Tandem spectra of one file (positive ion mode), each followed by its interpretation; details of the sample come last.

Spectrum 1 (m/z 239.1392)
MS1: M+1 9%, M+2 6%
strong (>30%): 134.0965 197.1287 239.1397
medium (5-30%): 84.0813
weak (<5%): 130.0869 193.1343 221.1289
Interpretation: Ion C12H19N2O3+, likely [M+H]+ of C12H18N2O3; structure open. Likely class: Carboxylic acids and derivatives. (p = 0.99). RT 10.0 min. Energy setting: 30.
Chance of each structure for C12H18N2O3 [M+H]+: CC(=O)NC(CCCCn1cccc1)C(=O)O (in silico) 0.13; CC(=O)c1cccn1CCCCC(N)C(=O)O (in silico) 0.06; something else 0.81
Assigned peaks: 84.0813 C5H10N+; 130.0869 C6H12NO2+; 134.0965 C9H12N+; 197.1287 C10H17N2O2+ (C2H2O lost); 239.1397 C12H19N2O3+ precursor

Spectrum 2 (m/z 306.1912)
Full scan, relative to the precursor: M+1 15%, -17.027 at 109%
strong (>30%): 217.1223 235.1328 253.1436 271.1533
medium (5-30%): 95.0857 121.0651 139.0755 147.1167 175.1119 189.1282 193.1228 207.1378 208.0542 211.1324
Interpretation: Ion C14H28NO6+, likely [M+NH4]+ of C14H24O6; structure open. (p = 0.98). RT 10.0 min. Energy setting: 30.
Chance of each structure for C14H24O6 [M+NH4]+: 3,10-dihydroxy-4,9-dimethyldodec-6-enedioic acid, CC(CC=CCC(C)C(O)CC(=O)O)C(O)CC(=O)O 0.35; something else 0.65
Assigned peaks: 95.0857 C7H11+; 121.0651 C8H9O+; 139.0755 C8H11O2+; 147.1167 C11H15+; 175.1119 C12H15O+; 189.1282 C13H17O+; 193.1228 C12H17O2+; 207.1378 C13H19O2+ (CH9NO4 lost); 211.1324 C12H19O3+ (C2H9NO3 lost); 217.1223 C14H17O2+ (H11NO4 lost); 235.1328 C14H19O3+ (H9NO3 lost); 253.1436 C14H21O4+ (2 H2O + NH3 lost)

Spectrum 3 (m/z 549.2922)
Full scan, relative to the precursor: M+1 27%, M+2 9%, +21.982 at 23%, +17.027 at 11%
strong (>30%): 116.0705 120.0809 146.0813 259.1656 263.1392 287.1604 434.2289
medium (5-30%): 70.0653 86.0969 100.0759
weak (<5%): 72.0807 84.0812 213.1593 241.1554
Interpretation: Ion C27H41N4O8+, likely [M+H]+ of C27H40N4O8; structure open. (p = 0.97). RT 10.0 min. Energy setting: 30.
Assigned peaks: 70.0653 C4H8N+; 86.0969 C5H12N+; 100.0759 C5H10NO+; 116.0705 C5H10NO2+; 120.0809 C8H10N+; 146.0813 C6H12NO3+; 259.1656 C12H23N2O4+; 263.1392 C14H19N2O3+; 287.1604 C13H23N2O5+; 434.2289 C22H32N3O6+

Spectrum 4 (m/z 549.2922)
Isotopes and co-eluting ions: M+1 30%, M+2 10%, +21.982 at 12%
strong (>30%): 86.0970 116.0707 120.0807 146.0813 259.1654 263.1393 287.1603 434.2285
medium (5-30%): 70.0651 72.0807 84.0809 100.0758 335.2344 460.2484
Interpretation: Ion C27H41N4O8+, likely [M+H]+ of C27H40N4O8; structure open. (p = 0.96). RT 10.1 min. Energy setting: 30.
Assigned peaks: 70.0651 C4H8N+; 72.0807 C4H10N+; 84.0809 C5H10N+; 86.0970 C5H12N+; 100.0758 C5H10NO+; 116.0707 C5H10NO2+; 120.0807 C8H10N+; 146.0813 C6H12NO3+; 259.1654 C12H23N2O4+; 263.1393 C14H19N2O3+; 287.1603 C13H23N2O5+; 434.2285 C22H32N3O6+; 460.2484 C27H32N4O3+•

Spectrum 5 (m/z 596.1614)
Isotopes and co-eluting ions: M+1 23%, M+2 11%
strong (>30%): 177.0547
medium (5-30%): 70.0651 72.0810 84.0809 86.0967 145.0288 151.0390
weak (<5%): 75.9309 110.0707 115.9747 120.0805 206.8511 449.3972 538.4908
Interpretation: The ion is C26H30NO15+. (p = 0.96). RT 10.1 min. Energy setting: 30.
Assigned peaks: 145.0288 C9H5O2+; 151.0390 C8H7O3+; 177.0547 C10H9O3+

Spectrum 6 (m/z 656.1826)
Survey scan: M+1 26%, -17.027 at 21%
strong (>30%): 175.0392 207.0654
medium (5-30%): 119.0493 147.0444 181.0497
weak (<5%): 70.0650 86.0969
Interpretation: Ion C28H34NO17+, likely [M+NH4]+ of C28H30O17; structure open. (p = 0.76). RT 10.1 min. Energy setting: 30.
Assigned peaks: 119.0493 C8H7O+; 147.0444 C9H7O2+; 175.0392 C10H7O3+; 181.0497 C9H9O4+; 207.0654 C11H11O4+

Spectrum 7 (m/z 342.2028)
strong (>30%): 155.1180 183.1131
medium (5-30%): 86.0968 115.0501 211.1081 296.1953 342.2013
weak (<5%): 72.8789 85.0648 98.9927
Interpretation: The ion is C16H28N3O5+. (p = 1.00). RT 10.2 min. Energy setting: 30.
Assigned peaks: 86.0968 C5H12N+; 115.0501 C4H7N2O2+; 155.1180 C8H15N2O+; 183.1131 C9H15N2O2+; 211.1081 C10H15N2O3+; 342.2013 C16H28N3O5+ precursor

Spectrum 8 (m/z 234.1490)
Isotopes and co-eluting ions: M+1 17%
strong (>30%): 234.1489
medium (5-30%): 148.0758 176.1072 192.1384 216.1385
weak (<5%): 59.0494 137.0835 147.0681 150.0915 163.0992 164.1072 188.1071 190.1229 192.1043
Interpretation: The ion is C14H20NO2+. (p = 0.97). RT 10.2 min. Energy setting: 30.
Assigned peaks: 59.0494 C3H7O+; 137.0835 C8H11NO+•; 148.0758 C9H10NO+ (C5H10O lost); 150.0915 C9H12NO+ (C5H8O lost); 164.1072 C10H14NO+ (C4H6O lost); 176.1072 C11H14NO+ (C3H6O lost); 188.1071 C12H14NO+ (C2H6O lost); 190.1229 C12H16NO+ (C2H4O lost); 192.1384 C12H18NO+ (C2H2O lost); 216.1385 C14H18NO+ (H2O lost); 234.1489 C14H20NO2+ precursor

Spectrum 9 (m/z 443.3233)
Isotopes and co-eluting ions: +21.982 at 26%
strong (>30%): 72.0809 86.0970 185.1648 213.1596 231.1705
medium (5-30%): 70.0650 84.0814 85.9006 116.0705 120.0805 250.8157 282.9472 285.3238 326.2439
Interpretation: Ion C22H43N4O5+, likely [M+H]+ of C22H42N4O5; structure open. (p = 0.97). RT 10.2 min. Energy setting: 30.
Chance of each structure for C22H42N4O5 [M+H]+: CC(C)CC(NC(=O)C(NC(=O)C(CC(C)C)NC(=O)C(N)C(C)C)C(C)C)C(=O)O 0.11; something else 0.89
Assigned peaks: 70.0650 C4H8N+; 72.0809 C4H10N+; 84.0814 C5H10N+; 86.0970 C5H12N+; 116.0705 C5H10NO2+; 120.0805 C8H10N+; 185.1648 C10H21N2O+; 213.1596 C11H21N2O2+; 231.1705 C11H23N2O3+; 326.2439 C17H32N3O3+

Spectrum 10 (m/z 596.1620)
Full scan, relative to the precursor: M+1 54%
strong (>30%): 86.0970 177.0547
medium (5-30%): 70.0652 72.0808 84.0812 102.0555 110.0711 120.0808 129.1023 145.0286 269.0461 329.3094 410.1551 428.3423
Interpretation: The ion is C26H30NO15+. (p = 0.96). RT 10.2 min. Energy setting: 30.
Assigned peaks: 145.0286 C9H5O2+; 177.0547 C10H9O3+

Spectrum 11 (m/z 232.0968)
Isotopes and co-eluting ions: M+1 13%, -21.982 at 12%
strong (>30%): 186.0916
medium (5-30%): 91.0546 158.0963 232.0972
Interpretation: Ion C13H14NO3+, likely [M+H]+ of C13H13NO3; structure open. (p = 0.88). RT 10.3 min. Energy setting: 30.
Assigned peaks: 91.0546 C7H7+; 158.0963 C11H12N+ (C2H2O3 lost); 186.0916 C12H12NO+ (CH2O2 lost); 232.0972 C13H14NO3+ precursor

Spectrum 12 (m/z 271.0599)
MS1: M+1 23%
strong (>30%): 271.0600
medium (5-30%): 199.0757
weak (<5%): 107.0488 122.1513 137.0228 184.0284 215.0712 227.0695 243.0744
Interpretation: The ion is C15H11O5+. (p = 1.00). RT 10.3 min. Energy setting: 30.
Assigned peaks: 107.0488 C7H7O+; 137.0228 C7H5O3+; 199.0757 C13H11O2+ (C2O3 lost); 215.0712 C13H11O3+ (C2O2 lost); 227.0695 C14H11O3+ (CO2 lost); 271.0600 C15H11O5+ precursor

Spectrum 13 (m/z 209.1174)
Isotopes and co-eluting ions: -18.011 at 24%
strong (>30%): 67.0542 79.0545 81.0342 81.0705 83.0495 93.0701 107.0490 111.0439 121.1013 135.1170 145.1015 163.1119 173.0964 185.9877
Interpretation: The ion is C12H17O3+. (p = 1.00). RT 10.3 min. Energy setting: 30.
Assigned peaks: 67.0542 C5H7+; 79.0545 C6H7+; 81.0342 C5H5O+; 81.0705 C6H9+; 83.0495 C5H7O+; 93.0701 C7H9+; 107.0490 C7H7O+; 111.0439 C6H7O2+ (C6H10O lost); 121.1013 C9H13+ (C3H4O3 lost); 135.1170 C10H15+ (C2H2O3 lost); 145.1015 C11H13+ (CH2O2 + H2O lost); 163.1119 C11H15O+ (CH2O2 lost); 173.0964 C12H13O+ (2 H2O lost)

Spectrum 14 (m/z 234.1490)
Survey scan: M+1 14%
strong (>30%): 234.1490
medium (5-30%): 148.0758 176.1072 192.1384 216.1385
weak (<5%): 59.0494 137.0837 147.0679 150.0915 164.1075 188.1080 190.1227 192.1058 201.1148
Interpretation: The ion is C14H20NO2+. (p = 0.97). RT 10.3 min. Energy setting: 30.
Assigned peaks: 59.0494 C3H7O+; 137.0837 C8H11NO+•; 148.0758 C9H10NO+ (C5H10O lost); 150.0915 C9H12NO+ (C5H8O lost); 164.1075 C10H14NO+ (C4H6O lost); 176.1072 C11H14NO+ (C3H6O lost); 188.1080 C12H14NO+ (C2H6O lost); 190.1227 C12H16NO+ (C2H4O lost); 192.1384 C12H18NO+ (C2H2O lost); 216.1385 C14H18NO+ (H2O lost); 234.1490 C14H20NO2+ precursor

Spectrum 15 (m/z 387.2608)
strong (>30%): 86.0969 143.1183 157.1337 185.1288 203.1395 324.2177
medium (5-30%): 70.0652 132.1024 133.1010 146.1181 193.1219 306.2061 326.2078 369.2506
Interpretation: Ion C18H35N4O5+, likely [M+H]+ of C18H34N4O5; structure open. (p = 0.96). RT 10.3 min. Energy setting: 30.
Assigned peaks: 70.0652 C4H8N+; 86.0969 C5H12N+; 132.1024 C6H14NO2+; 133.1010 C10H13+; 143.1183 C7H15N2O+; 146.1181 C7H16NO2+; 157.1337 C8H17N2O+; 185.1288 C9H17N2O2+; 193.1219 C12H17O2+; 203.1395 C9H19N2O3+; 326.2078 C16H28N3O4+ (C2H7NO lost); 369.2506 C18H33N4O4+ (H2O lost)

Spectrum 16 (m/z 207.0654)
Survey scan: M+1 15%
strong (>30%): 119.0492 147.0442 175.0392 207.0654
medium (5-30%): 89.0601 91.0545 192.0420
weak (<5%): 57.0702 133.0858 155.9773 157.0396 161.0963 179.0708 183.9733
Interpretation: The ion is C11H11O4+. (p = 1.00). RT 10.3 min. Energy setting: 30.
Assigned peaks: 91.0545 C7H7+; 119.0492 C8H7O+ (C3H4O3 lost); 147.0442 C9H7O2+ (C2H4O2 lost); 175.0392 C10H7O3+ (CH4O lost); 179.0708 C10H11O3+ (CO lost); 207.0654 C11H11O4+ precursor

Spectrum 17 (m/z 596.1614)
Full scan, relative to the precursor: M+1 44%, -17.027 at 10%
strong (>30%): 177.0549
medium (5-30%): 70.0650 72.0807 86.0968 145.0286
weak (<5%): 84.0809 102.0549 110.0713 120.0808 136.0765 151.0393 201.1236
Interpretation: The ion is C26H30NO15+. (p = 0.96). RT 10.3 min. Energy setting: 30.
Assigned peaks: 145.0286 C9H5O2+; 177.0549 C10H9O3+

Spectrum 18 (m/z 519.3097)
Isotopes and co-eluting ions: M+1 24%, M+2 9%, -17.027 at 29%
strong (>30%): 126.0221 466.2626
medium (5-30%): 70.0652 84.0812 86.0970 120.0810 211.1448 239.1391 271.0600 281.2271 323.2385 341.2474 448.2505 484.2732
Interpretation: Ion C25H47N2O7S+, likely [M+NH4]+ of C25H43NO7S; structure open. (p = 0.93). RT 10.4 min. Energy setting: 30.
Chance of each structure for C25H43NO7S [M+NH4]+: CC(CC(=O)NCCS(=O)(=O)O)C1CCC2C3C(O)C(O)C4CC(O)CCC4(C)C3CCC12C (in silico) 0.15; CC(CC(=O)NCCS(=O)(=O)O)C1CCC2C3C(O)CC4CC(O)CCC4(C)C3CC(O)C12C 0.05; something else 0.80
Assigned peaks: 70.0652 C4H8N+; 84.0812 C5H10N+; 86.0970 C5H12N+; 120.0810 C8H10N+; 126.0221 C2H8NO3S+; 211.1448 C11H19N2O2+; 239.1391 C12H19N2O3+; 281.2271 C21H29+; 341.2474 C23H33O2+; 466.2626 C25H40NO5S+ (2 H2O + NH3 lost); 484.2732 C25H42NO6S+ (H2O + NH3 lost)

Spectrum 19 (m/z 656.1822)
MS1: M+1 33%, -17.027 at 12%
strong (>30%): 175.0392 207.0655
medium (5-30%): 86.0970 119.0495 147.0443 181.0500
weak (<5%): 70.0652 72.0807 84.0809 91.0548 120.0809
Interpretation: The ion is C28H34NO17+. Likely class: Organooxygen compounds. (p = 0.96). RT 10.4 min. Energy setting: 30.
Assigned peaks: 119.0495 C8H7O+; 147.0443 C9H7O2+; 175.0392 C10H7O3+; 181.0500 C9H9O4+; 207.0655 C11H11O4+

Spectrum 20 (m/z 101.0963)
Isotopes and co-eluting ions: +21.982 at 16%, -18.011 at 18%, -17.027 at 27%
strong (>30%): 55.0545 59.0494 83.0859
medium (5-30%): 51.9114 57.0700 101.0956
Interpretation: The ion is C6H13O+. (p = 0.99). RT 10.4 min. Energy setting: 30.
Assigned peaks: 55.0545 C4H7+ (C2H6O lost); 57.0700 C4H9+ (C2H4O lost); 59.0494 C3H7O+ (C3H6 lost); 83.0859 C6H11+ (H2O lost); 101.0956 C6H13O+ precursor

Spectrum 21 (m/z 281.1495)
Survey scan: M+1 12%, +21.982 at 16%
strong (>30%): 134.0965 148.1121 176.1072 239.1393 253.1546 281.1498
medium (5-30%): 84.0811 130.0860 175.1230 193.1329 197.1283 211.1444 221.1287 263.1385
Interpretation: Ion C14H21N2O4+, likely [M+H]+ of C14H20N2O4; structure open. (p = 0.72). RT 10.4 min. Energy setting: 30.
Chance of each structure for C14H20N2O4 [M+H]+: CC(=O)NC(CCCCn1c(C)ccc1C=O)C(=O)O (in silico) 0.14; CC(=O)NC1C=CC(CCC(NC(C)=O)C(=O)O)C=C1 0.09; CC(=O)NC(CCCCn1cccc1C(C)=O)C(=O)O (in silico) 0.04; something else 0.73
Assigned peaks: 84.0811 C5H10N+; 130.0860 C6H12NO2+; 134.0965 C9H12N+; 148.1121 C10H14N+; 175.1230 C11H15N2+; 176.1072 C11H14NO+; 193.1329 C11H17N2O+ (C3H4O3 lost); 197.1283 C10H17N2O2+ (C4H4O2 lost); 211.1444 C11H19N2O2+ (C3H2O2 lost); 221.1287 C12H17N2O2+ (C2H4O2 lost); 239.1393 C12H19N2O3+ (C2H2O lost); 253.1546 C13H21N2O3+ (CO lost); 263.1385 C14H19N2O3+ (H2O lost); 281.1498 C14H21N2O4+ precursor

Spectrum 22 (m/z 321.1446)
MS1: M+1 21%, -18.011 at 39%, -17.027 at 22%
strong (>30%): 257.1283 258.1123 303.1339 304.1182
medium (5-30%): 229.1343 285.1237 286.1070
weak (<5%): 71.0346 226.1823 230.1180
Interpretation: The ion is C16H21N2O5+. (p = 1.00). RT 10.4 min. Energy setting: 30.
Assigned peaks: 229.1343 C14H17N2O+ (C2H4O4 lost); 230.1180 C14H16NO2+ (C2H5NO3 lost); 257.1283 C15H17N2O2+ (CH2O2 + H2O lost); 258.1123 C15H16NO3+ (CH5NO2 lost); 285.1237 C16H17N2O3+ (2 H2O lost); 286.1070 C16H16NO4+ (H2O + NH3 lost); 303.1339 C16H19N2O4+ (H2O lost); 304.1182 C16H18NO5+ (NH3 lost)

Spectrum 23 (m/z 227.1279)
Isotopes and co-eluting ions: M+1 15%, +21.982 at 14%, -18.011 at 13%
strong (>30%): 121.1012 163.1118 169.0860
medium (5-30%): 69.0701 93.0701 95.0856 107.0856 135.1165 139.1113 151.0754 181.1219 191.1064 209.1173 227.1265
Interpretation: The ion is C12H19O4+. (p = 1.00). RT 10.5 min. Energy setting: 30.
Assigned peaks: 69.0701 C5H9+; 93.0701 C7H9+; 95.0856 C7H11+; 107.0856 C8H11+; 121.1012 C9H13+; 135.1165 C10H15+ (C2H4O4 lost); 139.1113 C9H15O+ (C3H4O3 lost); 151.0754 C9H11O2+ (C3H8O2 lost); 163.1118 C11H15O+ (CH2O2 + H2O lost); 169.0860 C9H13O3+ (C3H6O lost); 181.1219 C11H17O2+ (CH2O2 lost); 191.1064 C12H15O2+ (2 H2O lost); 209.1173 C12H17O3+ (H2O lost); 227.1265 C12H19O4+ precursor

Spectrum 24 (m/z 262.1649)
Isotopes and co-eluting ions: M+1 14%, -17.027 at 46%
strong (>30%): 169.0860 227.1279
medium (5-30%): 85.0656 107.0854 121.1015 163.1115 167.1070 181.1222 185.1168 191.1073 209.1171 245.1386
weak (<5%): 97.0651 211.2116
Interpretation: The ion is C12H24NO5+. (p = 1.00). RT 10.5 min. Energy setting: 30.
Assigned peaks: 85.0656 C5H9O+; 97.0651 C6H9O+; 107.0854 C8H11+; 121.1015 C9H13+; 163.1115 C11H15O+ (CH9NO4 lost); 167.1070 C10H15O2+ (C2H9NO3 lost); 169.0860 C9H13O3+ (C3H11NO2 lost); 181.1222 C11H17O2+ (CH7NO3 lost); 185.1168 C10H17O3+ (C2H7NO2 lost); 191.1073 C12H15O2+ (H9NO3 lost); 209.1171 C12H17O3+ (2 H2O + NH3 lost); 227.1279 C12H19O4+ (H2O + NH3 lost); 245.1386 C12H21O5+ (NH3 lost)

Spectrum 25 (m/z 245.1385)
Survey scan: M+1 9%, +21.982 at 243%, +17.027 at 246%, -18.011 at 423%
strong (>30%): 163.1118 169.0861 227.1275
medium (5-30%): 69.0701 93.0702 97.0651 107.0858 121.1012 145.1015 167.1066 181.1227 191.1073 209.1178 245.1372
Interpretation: Ion C12H21O5+, likely [M+H]+ of C12H20O5; structure open. (p = 0.92). RT 10.5 min. Energy setting: 30.
Assigned peaks: 69.0701 C5H9+; 93.0702 C7H9+; 97.0651 C6H9O+; 107.0858 C8H11+; 121.1012 C9H13+; 145.1015 C11H13+; 163.1118 C11H15O+ (CH6O4 lost); 167.1066 C10H15O2+ (C2H6O3 lost); 169.0861 C9H13O3+ (C3H8O2 lost); 181.1227 C11H17O2+ (CH2O2 + H2O lost); 191.1073 C12H15O2+ (3 H2O lost); 209.1178 C12H17O3+ (2 H2O lost); 227.1275 C12H19O4+ (H2O lost); 245.1372 C12H21O5+ precursor

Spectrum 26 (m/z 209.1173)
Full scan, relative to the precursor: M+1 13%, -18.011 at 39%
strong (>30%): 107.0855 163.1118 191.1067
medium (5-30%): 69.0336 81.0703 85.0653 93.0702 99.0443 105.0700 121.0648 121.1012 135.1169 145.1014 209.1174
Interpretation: The ion is C12H17O3+. (p = 1.00). RT 10.5 min. Energy setting: 30.
Assigned peaks: 69.0336 C4H5O+; 81.0703 C6H9+; 85.0653 C5H9O+; 93.0702 C7H9+; 99.0443 C5H7O2+; 105.0700 C8H9+; 107.0855 C8H11+; 121.0648 C8H9O+ (C4H8O2 lost); 121.1012 C9H13+ (C3H4O3 lost); 135.1169 C10H15+ (C2H2O3 lost); 145.1014 C11H13+ (CH2O2 + H2O lost); 163.1118 C11H15O+ (CH2O2 lost); 191.1067 C12H15O2+ (H2O lost); 209.1174 C12H17O3+ precursor

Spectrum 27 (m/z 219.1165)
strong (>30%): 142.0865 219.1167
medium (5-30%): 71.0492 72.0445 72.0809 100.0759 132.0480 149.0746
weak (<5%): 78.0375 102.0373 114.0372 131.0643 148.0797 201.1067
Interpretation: Ion C9H19N2O2S+, likely [M+H]+ of C9H18N2O2S; structure open. Likely class: Carboxylic acids and derivatives. (p = 0.98). RT 10.6 min. Energy setting: 30.
Chance of each structure for C9H18N2O2S [M+H]+: CC(C)C(=O)NCCC(=O)NCCS (in silico) 0.16; N-[3-oxo-3-(2-sulfanylethylamino)propyl]butanamide, CCCC(=O)NCCC(=O)NCCS 0.08; something else 0.76
Assigned peaks: 71.0492 C4H7O+; 72.0445 C3H6NO+; 72.0809 C4H10N+; 100.0759 C5H10NO+; 132.0480 C5H10NOS+ (C4H9NO lost); 142.0865 C7H12NO2+ (C2H7NS lost); 149.0746 C5H13N2OS+ (C4H6O lost); 219.1167 C9H19N2O2S+ precursor

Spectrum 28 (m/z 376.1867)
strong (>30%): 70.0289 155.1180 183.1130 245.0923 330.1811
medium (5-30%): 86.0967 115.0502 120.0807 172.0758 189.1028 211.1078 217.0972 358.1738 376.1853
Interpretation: The ion is C19H26N3O5+. (p = 0.99). RT 10.6 min. Energy setting: 30.
Assigned peaks: 70.0289 C3H4NO+; 86.0967 C5H12N+; 115.0502 C4H7N2O2+; 120.0807 C8H10N+; 155.1180 C8H15N2O+; 172.0758 C11H10NO+; 183.1130 C9H15N2O2+; 189.1028 C11H13N2O+; 211.1078 C10H15N2O3+; 217.0972 C12H13N2O2+; 245.0923 C13H13N2O3+; 330.1811 C18H24N3O3+ (CH2O2 lost); 376.1853 C19H26N3O5+ precursor

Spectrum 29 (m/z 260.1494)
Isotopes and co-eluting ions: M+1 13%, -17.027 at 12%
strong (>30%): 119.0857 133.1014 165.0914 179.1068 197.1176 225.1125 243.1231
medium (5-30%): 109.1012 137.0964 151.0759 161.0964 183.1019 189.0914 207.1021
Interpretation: The ion is C12H22NO5+. (p = 1.00). RT 10.6 min. Energy setting: 30.
Assigned peaks: 109.1012 C8H13+; 119.0857 C9H11+; 133.1014 C10H13+; 137.0964 C9H13O+; 151.0759 C9H11O2+; 161.0964 C11H13O+ (CH9NO4 lost); 165.0914 C10H13O2+ (C2H9NO3 lost); 179.1068 C11H15O2+ (CH7NO3 lost); 183.1019 C10H15O3+ (C2H7NO2 lost); 189.0914 C12H13O2+ (H9NO3 lost); 197.1176 C11H17O3+ (CH5NO2 lost); 207.1021 C12H15O3+ (2 H2O + NH3 lost); 225.1125 C12H17O4+ (H2O + NH3 lost); 243.1231 C12H19O5+ (NH3 lost)

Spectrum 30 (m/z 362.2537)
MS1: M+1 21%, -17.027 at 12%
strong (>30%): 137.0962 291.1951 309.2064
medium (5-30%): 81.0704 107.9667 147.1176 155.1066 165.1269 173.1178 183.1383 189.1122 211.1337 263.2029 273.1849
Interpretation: Ion C18H36NO6+, likely [M+NH4]+ of C18H32O6; structure open. (p = 0.95). RT 10.7 min. Energy setting: 30.
Assigned peaks: 81.0704 C6H9+; 137.0962 C9H13O+; 147.1176 C11H15+; 155.1066 C9H15O2+; 165.1269 C11H17O+; 173.1178 C9H17O3+; 183.1383 C11H19O2+; 189.1122 C9H17O4+; 273.1849 C18H25O2+ (H11NO4 lost); 291.1951 C18H27O3+ (H9NO3 lost); 309.2064 C18H29O4+ (2 H2O + NH3 lost)

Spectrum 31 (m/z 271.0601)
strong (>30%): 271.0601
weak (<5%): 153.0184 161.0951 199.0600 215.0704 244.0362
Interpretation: The ion is C15H11O5+. (p = 1.00). RT 10.7 min. Energy setting: 30.
Assigned peaks: 153.0184 C7H5O4+; 215.0704 C13H11O3+ (C2O2 lost); 244.0362 C13H8O5+•; 271.0601 C15H11O5+ precursor

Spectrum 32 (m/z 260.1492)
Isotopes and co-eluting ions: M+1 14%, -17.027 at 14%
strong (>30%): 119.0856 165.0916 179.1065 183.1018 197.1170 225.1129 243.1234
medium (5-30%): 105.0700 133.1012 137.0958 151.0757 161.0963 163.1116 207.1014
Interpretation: The ion is C12H22NO5+. (p = 1.00). RT 10.7 min. Energy setting: 30.
Assigned peaks: 105.0700 C8H9+; 119.0856 C9H11+; 133.1012 C10H13+; 137.0958 C9H13O+; 151.0757 C9H11O2+; 161.0963 C11H13O+ (CH9NO4 lost); 163.1116 C11H15O+ (CH7NO4 lost); 165.0916 C10H13O2+ (C2H9NO3 lost); 179.1065 C11H15O2+ (CH7NO3 lost); 183.1018 C10H15O3+ (C2H7NO2 lost); 197.1170 C11H17O3+ (CH5NO2 lost); 207.1014 C12H15O3+ (2 H2O + NH3 lost); 225.1129 C12H17O4+ (H2O + NH3 lost); 243.1234 C12H19O5+ (NH3 lost)

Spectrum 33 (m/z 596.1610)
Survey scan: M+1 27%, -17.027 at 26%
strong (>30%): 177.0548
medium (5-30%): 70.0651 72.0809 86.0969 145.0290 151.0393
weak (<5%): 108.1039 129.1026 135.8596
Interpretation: The ion is C26H30NO15+. (p = 0.96). RT 10.7 min. Energy setting: 30.
Assigned peaks: 145.0290 C9H5O2+; 151.0393 C8H7O3+; 177.0548 C10H9O3+

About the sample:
Instrument: Thermo Q Exactive Orbitrap
Run type: pooled QC
Sample: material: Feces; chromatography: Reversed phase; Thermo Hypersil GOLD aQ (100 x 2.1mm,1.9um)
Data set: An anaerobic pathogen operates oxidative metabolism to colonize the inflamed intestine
